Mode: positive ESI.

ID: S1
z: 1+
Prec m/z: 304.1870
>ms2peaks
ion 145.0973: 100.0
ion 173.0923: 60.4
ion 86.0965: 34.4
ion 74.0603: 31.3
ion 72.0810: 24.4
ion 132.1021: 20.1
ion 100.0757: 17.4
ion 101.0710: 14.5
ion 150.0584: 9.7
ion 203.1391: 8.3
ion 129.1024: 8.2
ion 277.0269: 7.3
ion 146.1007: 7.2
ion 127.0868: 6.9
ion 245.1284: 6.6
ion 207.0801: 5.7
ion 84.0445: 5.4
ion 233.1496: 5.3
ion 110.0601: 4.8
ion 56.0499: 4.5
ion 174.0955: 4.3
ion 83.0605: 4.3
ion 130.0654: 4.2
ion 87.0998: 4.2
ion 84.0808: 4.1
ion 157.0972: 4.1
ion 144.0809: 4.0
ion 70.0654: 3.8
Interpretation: Ion C13H26N3O5+, likely [M+H]+ of C13H25N3O5; structure open. Confidence 0.99. Retention time: 59 s.
Peak assignments: 233.1496: C10H21N2O4+ loss of C3H5NO; 203.1391: C9H19N2O3+; 173.0923: C7H13N2O3+; 157.0972: C7H13N2O2+; 145.0973: C6H13N2O2+; 144.0809: C10H10N+; 132.1021: C6H14NO2+; 130.0654: C9H8N+; 129.1024: C6H13N2O+; 127.0868: C6H11N2O+; 110.0601: C6H8NO+; 101.0710: C4H9N2O+; 100.0757: C5H10NO+; 86.0965: C5H12N+; 84.0808: C5H10N+; 84.0445: C4H6NO+; 83.0605: C4H7N2+; 74.0603: C3H8NO+; 72.0810: C4H10N+; 56.0499: C3H6N+
Candidates for C13H25N3O5 [M+H]+, with the chance of each: Thr-Ala-Ile, CCC(C)C(NC(=O)C(C)NC(=O)C(N)C(C)O)C(=O)O 0.09; Thr-Ala-Leu, CC(C)CC(NC(=O)C(C)NC(=O)C(N)C(C)O)C(=O)O 0.05; Ala-Thr-Ile, CCC(C)C(NC(=O)C(NC(=O)C(C)N)C(C)O)C(=O)O 0.03; none of these 0.83

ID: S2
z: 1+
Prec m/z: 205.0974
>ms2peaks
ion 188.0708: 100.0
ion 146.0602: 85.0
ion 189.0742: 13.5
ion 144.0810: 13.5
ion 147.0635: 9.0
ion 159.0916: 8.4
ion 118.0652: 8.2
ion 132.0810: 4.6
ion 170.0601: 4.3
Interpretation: Level 2: Tryptophan | C11H12N2O2 | [M+H]+ | NC(Cc1c[nH]c2ccccc12)C(=O)O Could also be O=C(O)CNCc1c[nH]c2ccccc12. Retention time: 60 s.
Peak assignments: 188.0708: C11H10NO2+ loss of NH3; 170.0601: C11H8NO+ loss of H2O + NH3; 159.0916: C10H11N2+ loss of CH2O2; 146.0602: C9H8NO+ loss of C2H5NO; 144.0810: C10H10N+ loss of CH3NO2; 132.0810: C9H10N+ loss of C2H3NO2; 118.0652: C8H8N+ loss of C3H5NO2

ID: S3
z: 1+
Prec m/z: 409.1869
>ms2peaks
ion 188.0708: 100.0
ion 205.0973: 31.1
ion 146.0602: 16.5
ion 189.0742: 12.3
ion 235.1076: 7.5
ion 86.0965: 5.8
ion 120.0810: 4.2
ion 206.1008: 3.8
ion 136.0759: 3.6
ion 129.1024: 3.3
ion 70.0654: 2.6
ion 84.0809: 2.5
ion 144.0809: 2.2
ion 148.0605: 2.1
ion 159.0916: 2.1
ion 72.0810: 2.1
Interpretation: Composition C22H25N4O4+; not identified further. Confidence 0.99. Retention time: 61 s.
Peak assignments: 235.1076: C12H15N2O3+; 205.0973: C11H13N2O2+; 188.0708: C11H10NO2+; 146.0602: C9H8NO+; 120.0810: C8H10N+; 86.0965: C5H12N+
Candidates for C11H12N2O2 [2M+H]+, with the chance of each: Tryptophan, NC(Cc1c[nH]c2ccccc12)C(=O)O 0.30; none of these 0.70

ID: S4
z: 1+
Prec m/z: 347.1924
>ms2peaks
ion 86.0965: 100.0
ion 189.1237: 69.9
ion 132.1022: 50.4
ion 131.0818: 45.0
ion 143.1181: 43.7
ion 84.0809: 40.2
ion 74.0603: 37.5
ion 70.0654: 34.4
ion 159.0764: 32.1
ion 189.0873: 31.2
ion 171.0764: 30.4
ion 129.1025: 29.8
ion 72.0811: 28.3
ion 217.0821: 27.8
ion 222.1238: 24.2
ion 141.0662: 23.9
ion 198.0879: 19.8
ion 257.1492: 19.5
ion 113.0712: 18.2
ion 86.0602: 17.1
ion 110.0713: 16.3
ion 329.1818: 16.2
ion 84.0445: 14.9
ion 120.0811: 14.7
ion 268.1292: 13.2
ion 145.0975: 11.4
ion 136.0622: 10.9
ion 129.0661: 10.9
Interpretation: Ion C14H27N4O6+, likely [M+H]+ of C14H26N4O6; structure open. Class: Polypeptides. Confidence 0.97. Retention time: 61 s.
Peak assignments: 329.1818: C14H25N4O5+ loss of H2O; 268.1292: C12H18N3O4+ loss of C2H9NO2; 257.1492: C12H21N2O4+ loss of C2H6N2O2; 222.1238: C11H16N3O2+; 217.0821: C8H13N2O5+; 198.0879: C8H12N3O3+; 189.1237: C8H17N2O3+; 189.0873: C7H13N2O4+; 171.0764: C7H11N2O3+; 159.0764: C6H11N2O3+; 145.0975: C6H13N2O2+; 143.1181: C7H15N2O+; 141.0662: C6H9N2O2+; 132.1022: C6H14NO2+; 131.0818: C5H11N2O2+; 129.1025: C6H13N2O+; 129.0661: C5H9N2O2+; 120.0811: C8H10N+; 113.0712: C5H9N2O+; 110.0713: C5H8N3+; 86.0965: C5H12N+; 86.0602: C4H8NO+; 84.0809: C5H10N+; 84.0445: C4H6NO+; 74.0603: C3H8NO+; 72.0811: C4H10N+; 70.0654: C4H8N+

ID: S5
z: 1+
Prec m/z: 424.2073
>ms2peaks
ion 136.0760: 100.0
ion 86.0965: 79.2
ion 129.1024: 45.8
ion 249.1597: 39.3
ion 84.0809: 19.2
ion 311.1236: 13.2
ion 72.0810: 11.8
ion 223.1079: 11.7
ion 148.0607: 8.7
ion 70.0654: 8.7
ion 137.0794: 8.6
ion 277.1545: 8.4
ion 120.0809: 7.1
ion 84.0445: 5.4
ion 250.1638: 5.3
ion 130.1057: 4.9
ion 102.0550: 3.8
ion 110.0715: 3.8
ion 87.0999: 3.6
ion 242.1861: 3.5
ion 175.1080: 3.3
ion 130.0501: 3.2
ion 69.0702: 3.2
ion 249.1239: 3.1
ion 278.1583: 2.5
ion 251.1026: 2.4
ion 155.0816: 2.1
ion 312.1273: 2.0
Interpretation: Ion C20H30N3O7+, likely [M+H]+ of C20H29N3O7; structure open. Confidence 1.00. Retention time: 62 s.
Peak assignments: 311.1236: C14H19N2O6+; 277.1545: C15H21N2O3+; 249.1597: C14H21N2O2+; 223.1079: C11H15N2O3+; 148.0607: C5H10NO4+; 136.0760: C8H10NO+; 129.1024: C6H13N2O+; 120.0809: C8H10N+; 86.0965: C5H12N+; 84.0809: C5H10N+; 84.0445: C4H6NO+; 72.0810: C4H10N+; 70.0654: C4H8N+
Candidates for C20H29N3O7 [M+H]+, with the chance of each: Ile-Tyr-Glu, CCC(C)C(N)C(=O)NC(Cc1ccc(O)cc1)C(=O)NC(CCC(=O)O)C(=O)O 0.43; Leu-Tyr-Glu, CC(C)CC(N)C(=O)NC(Cc1ccc(O)cc1)C(=O)NC(CCC(=O)O)C(=O)O 0.07; none of these 0.50

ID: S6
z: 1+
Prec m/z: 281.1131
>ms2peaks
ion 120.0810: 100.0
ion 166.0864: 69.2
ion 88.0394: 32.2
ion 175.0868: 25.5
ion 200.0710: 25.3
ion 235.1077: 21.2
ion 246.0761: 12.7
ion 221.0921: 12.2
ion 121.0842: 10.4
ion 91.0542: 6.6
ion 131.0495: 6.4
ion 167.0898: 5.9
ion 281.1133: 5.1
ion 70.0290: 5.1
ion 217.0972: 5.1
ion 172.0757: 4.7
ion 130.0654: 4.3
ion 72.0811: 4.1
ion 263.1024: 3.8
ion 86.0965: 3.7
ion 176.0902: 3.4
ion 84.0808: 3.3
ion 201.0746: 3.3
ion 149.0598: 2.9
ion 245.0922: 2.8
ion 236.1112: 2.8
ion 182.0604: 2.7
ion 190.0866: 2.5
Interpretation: [M+H]+, C13H16N2O5, NC(CC(=O)O)C(=O)NC(Cc1ccccc1)C(=O)O, Asp-Phe [level 2]. Retention time: 63 s.
Peak assignments: 281.1133: precursor; 263.1024: C13H15N2O4+ loss of H2O; 246.0761: C13H12NO4+ loss of H2O + NH3; 245.0922: C13H13N2O3+ loss of 2 H2O; 235.1077: C12H15N2O3+ loss of CH2O2; 221.0921: C11H13N2O3+ (piece *C(N)C(=O)NC(Cc1ccccc1)C(=O)O); 217.0972: C12H13N2O2+ loss of CH2O2 + H2O; 200.0710: C12H10NO2+ loss of CH7NO3; 190.0866: C11H12NO2+ loss of C2H5NO3; 182.0604: C12H8NO+ loss of CH9NO4; 175.0868: C10H11N2O+; 172.0757: C11H10NO+; 166.0864: C9H12NO2+ (piece *NC(Cc1ccccc1)C(=O)O); 149.0598: C9H9O2+ (piece *C(Cc1ccccc1)C(=O)O); 131.0495: C9H7O+; 130.0654: C9H8N+; 120.0810: C8H10N+ phenylalanine immonium; 91.0542: C7H7+ benzyl/tropylium; 88.0394: C3H6NO2+; 70.0290: C3H4NO+

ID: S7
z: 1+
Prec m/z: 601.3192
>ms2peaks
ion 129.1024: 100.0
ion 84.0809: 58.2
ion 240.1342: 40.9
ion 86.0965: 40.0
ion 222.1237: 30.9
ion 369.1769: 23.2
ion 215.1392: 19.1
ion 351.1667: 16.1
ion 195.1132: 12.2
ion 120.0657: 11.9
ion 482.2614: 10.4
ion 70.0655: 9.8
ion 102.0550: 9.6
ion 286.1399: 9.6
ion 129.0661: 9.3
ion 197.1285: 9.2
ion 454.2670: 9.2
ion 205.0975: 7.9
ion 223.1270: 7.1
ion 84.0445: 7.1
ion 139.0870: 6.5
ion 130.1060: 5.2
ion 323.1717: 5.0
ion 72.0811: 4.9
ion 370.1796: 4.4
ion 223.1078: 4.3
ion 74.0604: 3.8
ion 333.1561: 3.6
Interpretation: Ion C26H45N6O10+, likely [M+H]+ of C26H44N6O10; structure open. Class: Polypeptides. Confidence 0.91. Retention time: 64 s.
Peak assignments: 482.2614: C22H36N5O7+; 454.2670: C21H36N5O6+; 351.1667: C16H23N4O5+; 323.1717: C15H23N4O4+; 286.1399: C12H20N3O5+; 240.1342: C11H18N3O3+; 223.1078: C11H15N2O3+; 222.1237: C11H16N3O2+; 215.1392: C10H19N2O3+; 205.0975: C11H13N2O2+; 197.1285: C10H17N2O2+; 195.1132: C10H15N2O2+; 139.0870: C7H11N2O+; 129.1024: C6H13N2O+; 129.0661: C5H9N2O2+; 120.0657: C4H10NO3+; 102.0550: C4H8NO2+; 86.0965: C5H12N+; 84.0809: C5H10N+; 84.0445: C4H6NO+; 72.0811: C4H10N+; 70.0655: C4H8N+
Candidates for C26H44N6O10 [M+H]+, with the chance of each: CCC(C)C(NC(=O)C(CCC(=O)O)NC(=O)C(CCCCN)NC(=O)C1CCC(=O)N1)C(=O)NC(C(=O)O)C(C)O (in silico) 0.12; none of these 0.88

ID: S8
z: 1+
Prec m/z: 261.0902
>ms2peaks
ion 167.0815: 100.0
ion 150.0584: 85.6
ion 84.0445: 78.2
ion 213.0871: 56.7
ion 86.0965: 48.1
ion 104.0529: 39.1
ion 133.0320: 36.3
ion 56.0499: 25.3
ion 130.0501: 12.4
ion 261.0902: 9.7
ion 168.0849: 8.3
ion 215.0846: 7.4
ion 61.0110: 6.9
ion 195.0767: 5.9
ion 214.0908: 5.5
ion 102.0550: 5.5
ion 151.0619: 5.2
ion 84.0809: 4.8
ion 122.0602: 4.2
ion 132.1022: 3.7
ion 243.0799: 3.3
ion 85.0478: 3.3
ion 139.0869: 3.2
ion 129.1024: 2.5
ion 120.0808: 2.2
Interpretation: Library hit: PyroGlu-Met; C10H16N2O4S; [M+H]+; CSCCC(NC(=O)C1CCC(=O)N1)C(=O)O. Retention time: 65 s.
Peak assignments: 261.0902: precursor; 243.0799: C10H15N2O3S+ loss of H2O; 215.0846: C9H15N2O2S+ loss of CH2O2; 213.0871: C9H13N2O4+ loss of CH4S; 195.0767: C9H11N2O3+ loss of CH6OS; 167.0815: C8H11N2O2+ loss of C2H6O2S; 150.0584: C5H12NO2S+ (piece *NC(CCSC)C(=O)O); 139.0869: C7H11N2O+; 133.0320: C5H9O2S+ (piece *C(CCSC)C(=O)O); 132.1022: C6H14NO2+; 130.0501: C5H8NO3+; 129.1024: C6H13N2O+; 122.0602: C7H8NO+; 120.0808: C8H10N+; 104.0529: C4H10NS+; 102.0550: C4H8NO2+; 86.0965: C5H12N+; 84.0809: C5H10N+; 84.0445: C4H6NO+ (piece *C1CCC(=O)N1)

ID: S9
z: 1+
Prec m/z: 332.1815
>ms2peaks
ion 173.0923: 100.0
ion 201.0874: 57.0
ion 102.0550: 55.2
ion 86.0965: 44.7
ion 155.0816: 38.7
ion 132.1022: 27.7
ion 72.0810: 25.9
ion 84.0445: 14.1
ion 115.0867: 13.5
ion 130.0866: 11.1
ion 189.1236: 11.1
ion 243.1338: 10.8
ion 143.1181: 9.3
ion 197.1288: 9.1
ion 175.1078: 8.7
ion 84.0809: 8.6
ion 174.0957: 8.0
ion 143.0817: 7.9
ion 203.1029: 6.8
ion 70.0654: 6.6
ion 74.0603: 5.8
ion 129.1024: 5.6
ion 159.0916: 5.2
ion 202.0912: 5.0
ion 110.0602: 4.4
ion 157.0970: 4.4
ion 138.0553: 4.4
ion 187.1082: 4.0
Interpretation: Ion C14H26N3O6+, likely [M+H]+ of C14H25N3O6; structure open. Confidence 0.96. Retention time: 65 s.
Peak assignments: 243.1338: C11H19N2O4+ loss of C3H7NO2; 203.1029: C8H15N2O4+; 201.0874: C8H13N2O4+; 197.1288: C10H17N2O2+; 189.1236: C8H17N2O3+; 187.1082: C8H15N2O3+; 175.1078: C7H15N2O3+; 173.0923: C7H13N2O3+; 159.0916: C10H11N2+; 157.0970: C7H13N2O2+; 155.0816: C7H11N2O2+; 143.1181: C7H15N2O+; 143.0817: C6H11N2O2+; 138.0553: C7H8NO2+; 132.1022: C6H14NO2+; 130.0866: C6H12NO2+; 129.1024: C6H13N2O+; 115.0867: C5H11N2O+; 110.0602: C6H8NO+; 102.0550: C4H8NO2+; 86.0965: C5H12N+; 84.0809: C5H10N+; 84.0445: C4H6NO+; 74.0603: C3H8NO+; 72.0810: C4H10N+; 70.0654: C4H8N+

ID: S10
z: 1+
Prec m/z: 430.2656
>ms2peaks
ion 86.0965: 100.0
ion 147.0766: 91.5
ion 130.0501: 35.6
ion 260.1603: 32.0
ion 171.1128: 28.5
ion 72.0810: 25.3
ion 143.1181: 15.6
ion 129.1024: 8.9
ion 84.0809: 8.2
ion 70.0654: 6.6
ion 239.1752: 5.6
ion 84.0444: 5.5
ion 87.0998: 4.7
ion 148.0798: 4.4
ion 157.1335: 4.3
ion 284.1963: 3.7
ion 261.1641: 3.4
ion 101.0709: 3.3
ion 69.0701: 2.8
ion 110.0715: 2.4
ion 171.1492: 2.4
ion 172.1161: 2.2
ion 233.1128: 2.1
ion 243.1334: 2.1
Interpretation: Ion C19H36N5O6+, likely [M+H]+ of C19H35N5O6; structure open. Confidence 0.99. Retention time: 66 s.
Peak assignments: 260.1603: C11H22N3O4+; 239.1752: C13H23N2O2+; 171.1128: C8H15N2O2+; 157.1335: C8H17N2O+; 147.0766: C5H11N2O3+; 143.1181: C7H15N2O+; 130.0501: C5H8NO3+; 129.1024: C6H13N2O+; 86.0965: C5H12N+; 84.0809: C5H10N+; 84.0444: C4H6NO+; 72.0810: C4H10N+; 70.0654: C4H8N+

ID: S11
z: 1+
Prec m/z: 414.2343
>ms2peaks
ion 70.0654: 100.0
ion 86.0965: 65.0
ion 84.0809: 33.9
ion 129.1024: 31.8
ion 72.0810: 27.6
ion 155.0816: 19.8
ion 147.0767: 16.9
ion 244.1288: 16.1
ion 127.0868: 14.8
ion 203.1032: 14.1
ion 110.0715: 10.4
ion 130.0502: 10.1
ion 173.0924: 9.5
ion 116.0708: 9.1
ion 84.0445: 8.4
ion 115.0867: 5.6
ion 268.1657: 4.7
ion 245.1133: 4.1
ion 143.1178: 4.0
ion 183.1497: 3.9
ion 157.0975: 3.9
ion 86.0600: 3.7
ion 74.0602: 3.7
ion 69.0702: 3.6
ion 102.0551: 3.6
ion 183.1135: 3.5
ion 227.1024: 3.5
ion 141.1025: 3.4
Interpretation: Ion C18H32N5O6+, likely [M+H]+ of C18H31N5O6; structure open. Confidence 0.94. Retention time: 67 s.
Peak assignments: 268.1657: C13H22N3O3+; 245.1133: C10H17N2O5+; 244.1288: C10H18N3O4+; 203.1032: C8H15N2O4+; 173.0924: C7H13N2O3+; 155.0816: C7H11N2O2+; 147.0767: C5H11N2O3+; 130.0502: C5H8NO3+; 129.1024: C6H13N2O+; 127.0868: C6H11N2O+; 116.0708: C5H10NO2+; 115.0867: C5H11N2O+; 110.0715: C5H8N3+; 86.0965: C5H12N+; 84.0809: C5H10N+; 84.0445: C4H6NO+; 72.0810: C4H10N+; 70.0654: C4H8N+

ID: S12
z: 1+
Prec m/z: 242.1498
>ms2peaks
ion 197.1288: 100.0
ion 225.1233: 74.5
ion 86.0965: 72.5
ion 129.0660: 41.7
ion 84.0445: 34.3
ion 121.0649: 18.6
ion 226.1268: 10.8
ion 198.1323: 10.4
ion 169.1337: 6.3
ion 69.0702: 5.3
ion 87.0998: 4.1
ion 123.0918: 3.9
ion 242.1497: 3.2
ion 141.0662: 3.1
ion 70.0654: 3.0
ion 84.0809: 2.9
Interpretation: Composition C11H20N3O3+; not identified further. Class: Carboxylic acids and derivatives. Confidence 1.00. Retention time: 67 s.
Peak assignments: 242.1497: precursor; 225.1233: C11H17N2O3+ loss of NH3; 197.1288: C10H17N2O2+ loss of CH3NO; 169.1337: C9H17N2O+ loss of C2H3NO2; 129.0660: C5H9N2O2+; 121.0649: C8H9O+; 86.0965: C5H12N+; 84.0445: C4H6NO+; 69.0702: C5H9+

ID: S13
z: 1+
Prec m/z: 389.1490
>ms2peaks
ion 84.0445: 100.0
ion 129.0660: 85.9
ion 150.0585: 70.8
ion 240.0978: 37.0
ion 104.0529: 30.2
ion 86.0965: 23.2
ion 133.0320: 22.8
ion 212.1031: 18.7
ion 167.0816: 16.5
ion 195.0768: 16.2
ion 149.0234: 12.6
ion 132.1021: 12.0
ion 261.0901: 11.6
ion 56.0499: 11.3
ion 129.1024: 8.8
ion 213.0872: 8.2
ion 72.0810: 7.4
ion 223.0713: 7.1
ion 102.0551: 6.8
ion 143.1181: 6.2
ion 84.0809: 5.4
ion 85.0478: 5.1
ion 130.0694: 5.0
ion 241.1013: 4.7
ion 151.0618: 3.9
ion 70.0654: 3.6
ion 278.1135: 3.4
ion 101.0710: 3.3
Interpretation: Ion C15H25N4O6S+, likely [M+H]+ of C15H24N4O6S; structure open. Confidence 0.98. Retention time: 70 s.
Peak assignments: 261.0901: C10H17N2O4S+; 240.0978: C10H14N3O4+; 223.0713: C10H11N2O4+; 213.0872: C9H13N2O4+; 212.1031: C9H14N3O3+; 195.0768: C9H11N2O3+; 167.0816: C8H11N2O2+; 150.0585: C5H12NO2S+; 149.0234: C8H5O3+; 143.1181: C7H15N2O+; 133.0320: C5H9O2S+; 132.1021: C6H14NO2+; 129.1024: C6H13N2O+; 129.0660: C5H9N2O2+; 104.0529: C4H10NS+; 102.0551: C4H8NO2+; 86.0965: C5H12N+; 84.0809: C5H10N+; 84.0445: C4H6NO+; 72.0810: C4H10N+; 56.0499: C3H6N+
Candidates for C15H24N4O6S [M+H]+, with the chance of each: CSCCC(NC(=O)C(CCC(N)=O)NC(=O)C1CCC(=O)N1)C(=O)O (in silico) 0.21; none of these 0.79

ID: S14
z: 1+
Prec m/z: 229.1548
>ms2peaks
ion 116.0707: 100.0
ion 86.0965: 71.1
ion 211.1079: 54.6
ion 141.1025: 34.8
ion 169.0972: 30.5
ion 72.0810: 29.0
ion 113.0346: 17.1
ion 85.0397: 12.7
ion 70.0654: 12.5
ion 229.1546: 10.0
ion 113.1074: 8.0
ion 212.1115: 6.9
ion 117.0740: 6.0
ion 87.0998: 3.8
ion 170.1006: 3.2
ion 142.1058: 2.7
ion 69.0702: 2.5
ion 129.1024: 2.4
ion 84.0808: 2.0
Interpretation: Ion C11H21N2O3+, likely [M+H]+ of C11H20N2O3; structure open. Confidence 0.93. Retention time: 74 s.
Peak assignments: 229.1546: precursor; 169.0972: C8H13N2O2+ loss of C3H8O; 141.1025: C7H13N2O+ loss of C4H8O2; 116.0707: C5H10NO2+; 113.1074: C6H13N2+; 113.0346: C4H5N2O2+; 86.0965: C5H12N+; 85.0397: C3H5N2O+; 72.0810: C4H10N+; 70.0654: C4H8N+

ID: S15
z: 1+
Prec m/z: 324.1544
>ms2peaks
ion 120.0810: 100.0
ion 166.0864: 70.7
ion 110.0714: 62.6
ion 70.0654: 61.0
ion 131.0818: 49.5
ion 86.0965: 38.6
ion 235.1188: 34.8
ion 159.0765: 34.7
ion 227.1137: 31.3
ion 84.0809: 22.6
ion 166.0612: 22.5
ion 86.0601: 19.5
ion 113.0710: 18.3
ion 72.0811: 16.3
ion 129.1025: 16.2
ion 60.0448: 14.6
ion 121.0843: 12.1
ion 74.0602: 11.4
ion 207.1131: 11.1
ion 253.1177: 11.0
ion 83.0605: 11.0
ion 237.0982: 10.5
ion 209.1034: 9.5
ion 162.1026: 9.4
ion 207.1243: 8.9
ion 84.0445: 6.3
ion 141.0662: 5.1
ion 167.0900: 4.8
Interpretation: Ion C15H22N3O5+, likely [M+H]+ of C15H21N3O5; structure open. Confidence 0.96. Retention time: 76 s.
Peak assignments: 253.1177: C12H17N2O4+ loss of C3H5NO; 207.1131: C11H15N2O2+; 166.0864: C9H12NO2+; 166.0612: C7H8N3O2+; 162.1026: C9H12N3+; 159.0765: C6H11N2O3+; 141.0662: C6H9N2O2+; 131.0818: C5H11N2O2+; 129.1025: C6H13N2O+; 120.0810: C8H10N+; 113.0710: C5H9N2O+; 110.0714: C5H8N3+; 86.0965: C5H12N+; 86.0601: C4H8NO+; 84.0809: C5H10N+; 84.0445: C4H6NO+; 83.0605: C4H7N2+; 74.0602: C3H8NO+; 72.0811: C4H10N+; 70.0654: C4H8N+; 60.0448: C2H6NO+
Candidates for C15H21N3O5 [M+H]+, with the chance of each: Ala-Ser-Phe, CC(N)C(=O)NC(CO)C(=O)NC(Cc1ccccc1)C(=O)O 0.22; Gly-Thr-Phe, CC(O)C(NC(=O)CN)C(=O)NC(Cc1ccccc1)C(=O)O 0.03; none of these 0.75

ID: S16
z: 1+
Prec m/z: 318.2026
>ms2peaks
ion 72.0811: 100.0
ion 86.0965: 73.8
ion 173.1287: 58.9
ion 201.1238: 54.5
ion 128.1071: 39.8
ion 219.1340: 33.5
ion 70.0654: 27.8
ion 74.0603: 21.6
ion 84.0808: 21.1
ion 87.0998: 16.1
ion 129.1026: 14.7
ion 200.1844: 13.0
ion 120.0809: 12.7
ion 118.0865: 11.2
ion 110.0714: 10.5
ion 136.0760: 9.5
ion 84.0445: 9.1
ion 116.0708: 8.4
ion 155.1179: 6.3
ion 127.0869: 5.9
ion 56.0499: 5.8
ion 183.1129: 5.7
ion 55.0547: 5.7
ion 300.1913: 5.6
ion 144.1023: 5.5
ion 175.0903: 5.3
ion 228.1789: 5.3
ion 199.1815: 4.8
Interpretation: Ion C14H28N3O5+, likely [M+H]+ of C14H27N3O5; structure open. Confidence 0.99. Retention time: 77 s.
Peak assignments: 300.1913: C14H26N3O4+ loss of H2O; 219.1340: C9H19N2O4+ loss of C5H9NO; 201.1238: C9H17N2O3+; 199.1815: C11H23N2O+; 183.1129: C9H15N2O2+; 173.1287: C8H17N2O2+; 155.1179: C8H15N2O+; 144.1023: C7H14NO2+; 136.0760: C8H10NO+; 129.1026: C6H13N2O+; 128.1071: C7H14NO+; 127.0869: C6H11N2O+; 120.0809: C8H10N+; 118.0865: C5H12NO2+; 116.0708: C5H10NO2+; 110.0714: C5H8N3+; 86.0965: C5H12N+; 84.0808: C5H10N+; 84.0445: C4H6NO+; 74.0603: C3H8NO+; 72.0811: C4H10N+; 70.0654: C4H8N+; 56.0499: C3H6N+; 55.0547: C4H7+
Candidates for C14H27N3O5 [M+H]+, with the chance of each: Val-Thr-Val, CC(C)C(N)C(=O)NC(C(=O)NC(C(=O)O)C(C)C)C(C)O 0.26; none of these 0.74

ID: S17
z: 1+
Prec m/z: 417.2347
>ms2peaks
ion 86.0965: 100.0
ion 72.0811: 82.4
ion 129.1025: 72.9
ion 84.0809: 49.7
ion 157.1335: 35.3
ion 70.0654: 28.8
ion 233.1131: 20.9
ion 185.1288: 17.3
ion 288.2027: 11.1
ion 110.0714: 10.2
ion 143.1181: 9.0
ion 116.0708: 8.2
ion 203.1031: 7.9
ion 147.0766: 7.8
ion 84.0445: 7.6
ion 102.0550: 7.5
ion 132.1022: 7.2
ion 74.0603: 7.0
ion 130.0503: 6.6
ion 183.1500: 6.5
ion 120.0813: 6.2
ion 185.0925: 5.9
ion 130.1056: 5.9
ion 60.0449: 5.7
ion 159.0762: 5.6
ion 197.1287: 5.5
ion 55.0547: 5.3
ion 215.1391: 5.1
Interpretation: Ion C18H33N4O7+, likely [M+H]+ of C18H32N4O7; structure open. Confidence 0.97. Retention time: 78 s.
Peak assignments: 233.1131: C9H17N2O5+; 215.1391: C10H19N2O3+; 203.1031: C8H15N2O4+; 197.1287: C10H17N2O2+; 185.1288: C9H17N2O2+; 185.0925: C8H13N2O3+; 183.1500: C10H19N2O+; 159.0762: C6H11N2O3+; 157.1335: C8H17N2O+; 147.0766: C5H11N2O3+; 143.1181: C7H15N2O+; 132.1022: C6H14NO2+; 130.0503: C5H8NO3+; 129.1025: C6H13N2O+; 120.0813: C8H10N+; 116.0708: C5H10NO2+; 110.0714: C5H8N3+; 102.0550: C4H8NO2+; 86.0965: C5H12N+; 84.0809: C5H10N+; 84.0445: C4H6NO+; 74.0603: C3H8NO+; 72.0811: C4H10N+; 70.0654: C4H8N+; 60.0449: C2H6NO+; 55.0547: C4H7+

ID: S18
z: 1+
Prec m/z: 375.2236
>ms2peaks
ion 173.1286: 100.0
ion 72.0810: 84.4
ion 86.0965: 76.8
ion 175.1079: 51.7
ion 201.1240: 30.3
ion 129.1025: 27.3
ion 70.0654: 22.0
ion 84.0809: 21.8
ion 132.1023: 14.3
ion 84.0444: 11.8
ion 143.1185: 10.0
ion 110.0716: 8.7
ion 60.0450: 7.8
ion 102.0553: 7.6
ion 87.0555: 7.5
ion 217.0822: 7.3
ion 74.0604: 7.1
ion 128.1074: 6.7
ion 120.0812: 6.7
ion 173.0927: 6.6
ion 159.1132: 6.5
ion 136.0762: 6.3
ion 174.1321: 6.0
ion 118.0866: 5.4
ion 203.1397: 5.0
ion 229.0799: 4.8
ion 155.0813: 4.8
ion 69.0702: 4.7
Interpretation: Ion C16H31N4O6+, likely [M+H]+ of C16H30N4O6; structure open. Confidence 0.95. Retention time: 78 s.
Peak assignments: 217.0822: C8H13N2O5+; 203.1397: C9H19N2O3+; 201.1240: C9H17N2O3+; 175.1079: C7H15N2O3+; 173.1286: C8H17N2O2+; 173.0927: C7H13N2O3+; 159.1132: C7H15N2O2+; 155.0813: C7H11N2O2+; 143.1185: C7H15N2O+; 136.0762: C8H10NO+; 132.1023: C6H14NO2+; 129.1025: C6H13N2O+; 128.1074: C7H14NO+; 120.0812: C8H10N+; 118.0866: C5H12NO2+; 110.0716: C5H8N3+; 102.0553: C4H8NO2+; 87.0555: C3H7N2O+; 86.0965: C5H12N+; 84.0809: C5H10N+; 84.0444: C4H6NO+; 74.0604: C3H8NO+; 72.0810: C4H10N+; 70.0654: C4H8N+; 69.0702: C5H9+; 60.0450: C2H6NO+

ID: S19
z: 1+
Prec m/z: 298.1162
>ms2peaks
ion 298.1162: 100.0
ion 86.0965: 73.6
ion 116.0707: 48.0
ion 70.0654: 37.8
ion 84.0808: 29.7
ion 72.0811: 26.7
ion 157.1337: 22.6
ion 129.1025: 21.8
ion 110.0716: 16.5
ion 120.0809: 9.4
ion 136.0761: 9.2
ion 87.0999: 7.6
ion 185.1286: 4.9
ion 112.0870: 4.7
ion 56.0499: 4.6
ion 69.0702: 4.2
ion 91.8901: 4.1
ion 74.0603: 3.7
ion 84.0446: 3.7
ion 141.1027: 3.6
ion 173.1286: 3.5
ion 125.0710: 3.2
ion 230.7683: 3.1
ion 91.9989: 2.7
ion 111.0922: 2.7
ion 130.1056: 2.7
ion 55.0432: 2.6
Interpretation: Composition C14H17N3NaO3+; not identified further. Class: Carboxylic acids and derivatives. This ion alone may not settle the call. Confidence 0.96. Retention time: 80 s.
Peak assignments: 298.1162: precursor; 141.1027: C7H13N2O+; 136.0761: C8H10NO+; 129.1025: C6H13N2O+; 125.0710: C6H9N2O+; 120.0809: C8H10N+; 116.0707: C5H10NO2+; 112.0870: C5H10N3+; 110.0716: C5H8N3+; 86.0965: C5H12N+; 84.0808: C5H10N+; 84.0446: C4H6NO+; 74.0603: C3H8NO+; 72.0811: C4H10N+; 70.0654: C4H8N+; 69.0702: C5H9+; 56.0499: C3H6N+

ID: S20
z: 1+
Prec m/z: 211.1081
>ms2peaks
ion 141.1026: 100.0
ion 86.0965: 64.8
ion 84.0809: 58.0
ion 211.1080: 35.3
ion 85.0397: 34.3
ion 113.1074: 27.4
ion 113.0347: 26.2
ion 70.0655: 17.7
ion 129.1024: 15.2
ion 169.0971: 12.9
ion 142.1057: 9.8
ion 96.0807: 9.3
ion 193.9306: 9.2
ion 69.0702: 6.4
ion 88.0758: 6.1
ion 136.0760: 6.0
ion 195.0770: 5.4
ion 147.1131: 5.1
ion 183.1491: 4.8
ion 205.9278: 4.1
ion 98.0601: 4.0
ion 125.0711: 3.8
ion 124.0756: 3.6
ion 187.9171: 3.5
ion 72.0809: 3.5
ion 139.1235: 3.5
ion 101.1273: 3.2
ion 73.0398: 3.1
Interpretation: Composition C10H15N2O3+; not identified further. Confidence 0.99. Retention time: 81 s.
Peak assignments: 211.1080: precursor; 195.0770: C9H11N2O3+ loss of CH4; 169.0971: C8H13N2O2+ loss of C2H2O; 141.1026: C7H13N2O+ loss of C3H2O2; 136.0760: C8H10NO+ loss of C2H5NO2; 129.1024: C6H13N2O+ loss of C4H2O2; 113.1074: C6H13N2+ loss of C4H2O3; 113.0347: C4H5N2O2+ loss of C6H10O; 98.0601: C5H8NO+; 96.0807: C6H10N+; 88.0758: C4H10NO+; 86.0965: C5H12N+; 85.0397: C3H5N2O+; 84.0809: C5H10N+; 70.0655: C4H8N+; 69.0702: C5H9+

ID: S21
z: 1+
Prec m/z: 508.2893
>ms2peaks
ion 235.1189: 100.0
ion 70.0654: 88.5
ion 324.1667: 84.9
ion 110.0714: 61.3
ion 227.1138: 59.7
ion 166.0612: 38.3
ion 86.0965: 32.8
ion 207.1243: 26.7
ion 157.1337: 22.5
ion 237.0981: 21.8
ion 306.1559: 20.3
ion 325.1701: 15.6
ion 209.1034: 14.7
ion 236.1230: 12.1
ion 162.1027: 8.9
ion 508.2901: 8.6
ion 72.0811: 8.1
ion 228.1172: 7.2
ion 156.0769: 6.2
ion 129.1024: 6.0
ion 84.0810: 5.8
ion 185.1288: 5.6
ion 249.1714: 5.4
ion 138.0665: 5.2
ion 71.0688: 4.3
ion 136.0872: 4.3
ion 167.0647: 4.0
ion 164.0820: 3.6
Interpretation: Ion C23H38N7O6+, likely [M+H]+ of C23H37N7O6; structure open. Confidence 0.94. Retention time: 83 s.
Peak assignments: 508.2901: precursor; 324.1667: C14H22N5O4+; 306.1559: C14H20N5O3+; 249.1714: C13H21N4O+; 237.0981: C10H13N4O3+; 235.1189: C11H15N4O2+; 227.1138: C9H15N4O3+; 209.1034: C9H13N4O2+; 207.1243: C10H15N4O+; 185.1288: C9H17N2O2+; 166.0612: C7H8N3O2+; 162.1027: C9H12N3+; 157.1337: C8H17N2O+; 156.0769: C6H10N3O2+; 138.0665: C6H8N3O+; 136.0872: C7H10N3+; 129.1024: C6H13N2O+; 110.0714: C5H8N3+; 86.0965: C5H12N+; 84.0810: C5H10N+; 72.0811: C4H10N+; 70.0654: C4H8N+
Candidates for C23H37N7O6 [M+H]+, with the chance of each: CC(C)CC(NC(=O)C(C)N)C(=O)N1CCCC1C(=O)NC(Cc1c[nH]cn1)C(=O)NC(C)C(=O)O 0.28; CCC(C)C(NC(=O)C(C)N)C(=O)N1CCCC1C(=O)NC(Cc1cnc[nH]1)C(=O)NC(C)C(=O)O (in silico) 0.08; none of these 0.64

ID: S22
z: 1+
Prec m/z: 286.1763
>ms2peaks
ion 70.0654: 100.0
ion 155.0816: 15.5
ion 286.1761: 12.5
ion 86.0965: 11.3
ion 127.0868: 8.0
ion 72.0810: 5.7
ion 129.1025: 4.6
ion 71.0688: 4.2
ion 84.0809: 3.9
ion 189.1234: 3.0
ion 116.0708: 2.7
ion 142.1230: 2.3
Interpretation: Ion C13H24N3O4+, likely [M+H]+ of C13H23N3O4; structure open. Confidence 0.98. Retention time: 84 s.
Peak assignments: 286.1761: precursor; 155.0816: C7H11N2O2+; 129.1025: C6H13N2O+; 127.0868: C6H11N2O+; 86.0965: C5H12N+; 72.0810: C4H10N+; 70.0654: C4H8N+
Candidates for C13H23N3O4 [M+H]+, with the chance of each: Gly-Pro-Ile, CCC(C)C(NC(=O)C1CCCN1C(=O)CN)C(=O)O 0.16; Gly-Pro-Leu, CC(C)CC(NC(=O)C1CCCN1C(=O)CN)C(=O)O 0.10; none of these 0.74

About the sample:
Organism: Collinsella aerofaciens
Acquired on: Q Exactive
Preparation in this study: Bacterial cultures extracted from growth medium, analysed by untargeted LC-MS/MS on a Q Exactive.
Strain: G000169035 | Collinsella aerofaciens ATCC 25986
Material: bacterial culture
Treatment: no bile acids (control)
Time: 72 h
Title: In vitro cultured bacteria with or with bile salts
Tags: Bile acids, Mono-culture
